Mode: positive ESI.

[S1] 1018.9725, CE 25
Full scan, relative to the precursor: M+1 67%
717.676 100
745.708 85
605.551 73
607.566 58
95.086 45 C7H11+
691.660 42
689.644 38
97.102 36 C7H13+
719.690 36
109.102 32 C8H13+
579.536 31 C37H71O4+
83.086 31 C6H11+
81.071 30 C6H9+
633.583 28 C41H77O4+
85.102 27 C6H13+
111.117 22 C8H15+
123.117 17 C9H15+
661.612 16
635.600 15 C41H79O4+
663.630 13 C43H83O4+
239.237 11
137.133 8 C10H17+
Annotation?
triacylglycerol; TG 62:1; C65H124O6; [M+NH4]+. tR 1067 s.

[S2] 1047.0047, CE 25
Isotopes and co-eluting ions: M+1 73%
773.740 100 C51H97O4+
661.614 79
663.630 78 C43H83O4+
633.579 76
95.086 63 C7H11+
97.102 44 C7H13+
81.070 40 C6H9+
747.723 39
83.086 39 C6H11+
109.102 38 C8H13+
745.704 31
635.597 31
123.117 30 C9H15+
717.681 30 C47H89O4+
689.640 29
85.102 29 C6H13+
605.548 27
691.657 24
719.687 18
239.237 13
111.117 11 C8H15+
135.117 11 C10H15+
Which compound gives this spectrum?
Ion formula probably C67H132NO6+. tR 1077 s.

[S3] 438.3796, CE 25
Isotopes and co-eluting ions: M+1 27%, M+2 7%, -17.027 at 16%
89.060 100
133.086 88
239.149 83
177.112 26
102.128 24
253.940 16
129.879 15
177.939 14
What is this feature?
The ion is C23H52NO6+. tR 1080 s.

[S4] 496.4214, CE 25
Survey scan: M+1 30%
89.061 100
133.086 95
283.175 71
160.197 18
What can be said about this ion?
C26H58NO7+; most likely C26H54O7 as [M+NH4]+. No structure assigned. tR 1082 s.
Structure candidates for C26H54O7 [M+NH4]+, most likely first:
3,6,9,12,15,18-Hexaoxadotriacontan-1-ol, CCCCCCCCCCCCCCOCCOCCOCCOCCOCCOCCO: 0.30
CCCCCCCCCCCCC(C)OCCOCCOCCOCCOCCOCCO (in silico): 0.07
something else: 0.63

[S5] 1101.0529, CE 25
801.762 100 C52H99NO4+•
95.086 95 C7H11+
689.643 91
717.672 86
715.662 60 C47H87O4+
687.630 57
97.102 50 C7H13+
85.102 50 C6H13+
81.071 39 C6H9+
109.102 37 C8H13+
265.254 34 C18H33O+
123.117 32 C9H15+
717.550 30
83.086 28 C6H11+
111.117 27 C8H15+
225.164 25
Best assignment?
The ion is C71H138NO6+. tR 1086 s.

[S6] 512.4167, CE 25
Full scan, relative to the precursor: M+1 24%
133.086 100 C6H13O3+
89.060 88 C4H9O2+
327.199 26
177.112 18 C8H17O4+
235.741 17
256.265 16 C16H34NO+
332.346 14
94.979 13
78.025 13
163.979 13
Annotation?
C26H58NO8+; most likely C26H54O8 as [M+NH4]+. No structure assigned. tR 1102 s.
Structure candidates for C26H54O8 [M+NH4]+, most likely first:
Dodecylheptaglycol, CCCCCCCCCCCCOCCOCCOCCOCCOCCOCCOCCO: 0.30
CCCCCCCCCCC(C)OCCOCCOCCOCCOCCOCCOCCO (in silico): 0.05
something else: 0.65

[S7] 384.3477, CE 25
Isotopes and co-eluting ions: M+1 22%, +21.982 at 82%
338.343 100 C22H44NO+
102.128 68 C6H16N+
95.086 53 C7H11+
139.129 47
124.943 44
103.917 41
Identity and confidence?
The ion is C23H46NO3+. tR 1109 s.
Structure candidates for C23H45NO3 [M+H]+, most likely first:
5-(octadecylamino)-5-oxopentanoic acid, CCCCCCCCCCCCCCCCCCNC(=O)CCCC(=O)O: 0.09
2-amino-2-pentanoyloctadecanoic acid, CCCCCCCCCCCCCCCCC(N)(C(=O)O)C(=O)CCCC: 0.04
something else: 0.87

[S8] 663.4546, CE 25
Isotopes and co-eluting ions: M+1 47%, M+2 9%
495.267 100
551.329 70 C34H48O4P+
607.391 33
439.203 24
663.456 9 precursor
Best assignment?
[M+H]+ of Tris(2,4-di-tert-butylphenyl)phosphate (C42H63O4P); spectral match. CC(C)(C)c1ccc(OP(=O)(Oc2ccc(C(C)(C)C)cc2C(C)(C)C)Oc2ccc(C(C)(C)C)cc2C(C)(C)C)c(C(C)(C)C)c1. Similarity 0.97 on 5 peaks. tR 1136 s.

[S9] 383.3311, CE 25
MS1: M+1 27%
383.331 100 precursor
81.071 3 C6H9+
95.086 3 C7H11+
107.050 3 C7H7O+
197.131 3
114.081 2
What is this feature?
The ion is C27H43O+. tR 1141 s.
Structure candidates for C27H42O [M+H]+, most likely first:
3,5-cholestadien-7-one, CC(C)CCCC(C)C1CCC2C3C(=O)C=C4C=CCCC4(C)C3CCC12C: 0.42
CC(C)CCCC(C)C1CCC2C3C(C=O)=C4C=CCCC4(C)C3CCC12C: 0.06
CC(C)CCCC(C)C1CCC2C3C=CC4=CCCC(=O)C4(C)C3CCC12C: 0.06
something else: 0.46

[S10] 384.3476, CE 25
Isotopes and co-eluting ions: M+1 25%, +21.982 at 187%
102.129 100 C6H16N+
104.079 84
323.798 78
81.070 76 C6H9+
Which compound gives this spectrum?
The ion is C23H46NO3+. tR 1167 s.

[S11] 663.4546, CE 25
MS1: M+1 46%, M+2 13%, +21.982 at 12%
495.267 100 C30H40O4P+
551.329 69
607.393 34 C38H56O4P+
439.204 18 C26H32O4P+
663.453 8 precursor
Identity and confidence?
Level 2: Tris(2,4-di-tert-butylphenyl)phosphate | C42H63O4P | [M+H]+ | CC(C)(C)c1ccc(OP(=O)(Oc2ccc(C(C)(C)C)cc2C(C)(C)C)Oc2ccc(C(C)(C)C)cc2C(C)(C)C)c(C(C)(C)C)c1. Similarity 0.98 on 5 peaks. tR 1189 s.

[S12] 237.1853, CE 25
237.185 100 precursor
81.071 51 C6H9+
219.174 45
What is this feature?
The ion is C15H25O2+. tR 1253 s.

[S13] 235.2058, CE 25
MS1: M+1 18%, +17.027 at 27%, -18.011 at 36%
217.195 100 C16H25+
235.206 96 precursor
95.086 39 C7H11+
97.024 32
119.957 31
Annotation?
The ion is C16H27O+. tR 1290 s.
Structure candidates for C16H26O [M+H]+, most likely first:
C=C1C2CC(CC2C2CCCC(O)C2)C1(C)C: 0.35
2-butyl-4-prop-2-enyl-1-oxaspiro[4.5]dec-3-ene, C=CCC1=CC(CCCC)OC12CCCCC2: 0.14
CC12CCCC3CC1C1(CCCC1)C(O)C32C: 0.05
something else: 0.46

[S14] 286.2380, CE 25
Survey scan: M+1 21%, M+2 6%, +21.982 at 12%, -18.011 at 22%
251.202 100 C16H27O2+
269.212 96 C16H29O3+
82.079 63
What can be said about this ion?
The ion is C16H32NO3+. tR 1322 s.
Structure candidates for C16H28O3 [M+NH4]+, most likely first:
3-oxo-2-pentyl-cyclopentanehexanoic acid, CCCCCC1C(=O)CCC1CCCCCC(=O)O: 0.24
something else: 0.76

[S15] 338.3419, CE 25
88.113 100 C5H14N+
338.341 9 precursor
95.086 9 C7H11+
117.958 8
Best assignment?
The ion is C22H44NO+. tR 1325 s.
Structure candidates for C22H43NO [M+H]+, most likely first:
N-pentylheptadec-9-enamide, CCCCCCCC=CCCCCCCCC(=O)NCCCCC: 0.35
something else: 0.65

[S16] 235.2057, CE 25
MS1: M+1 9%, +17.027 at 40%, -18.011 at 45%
217.196 100 C16H25+
235.206 76 precursor
95.086 38 C7H11+
135.117 32 C10H15+
214.034 30
Best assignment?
The ion is C16H27O+. tR 1393 s.
Structure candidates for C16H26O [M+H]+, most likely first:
C=C1C2CC(CC2C2CCCC(O)C2)C1(C)C: 0.12
tetracyclo[10.2.2.01,10.04,9]hexadecan-14-ol, OC1CC2CCC13CCC1CCCCC1C3C2: 0.05
2-(1-adamantyl)cyclohexan-1-ol, OC1CCCCC1C12CC3CC(CC(C3)C1)C2: 0.04
something else: 0.79

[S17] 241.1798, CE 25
223.170 100 C14H23O2+
199.797 33
123.080 30
Which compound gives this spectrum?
The ion is C14H25O3+. tR 1431 s.

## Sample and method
Organism: Homo sapiens
MS platform: Thermo Q Exactive Orbitrap
This injection: a blank or control run
Run details: material: renal cancer cells; medium: DMEM with 10% fetal bovine serum; genotype: control shRNA (shNC); strain: RCC4; method: positive ion mode; extract: methanol-chloroform lipid extraction
Title: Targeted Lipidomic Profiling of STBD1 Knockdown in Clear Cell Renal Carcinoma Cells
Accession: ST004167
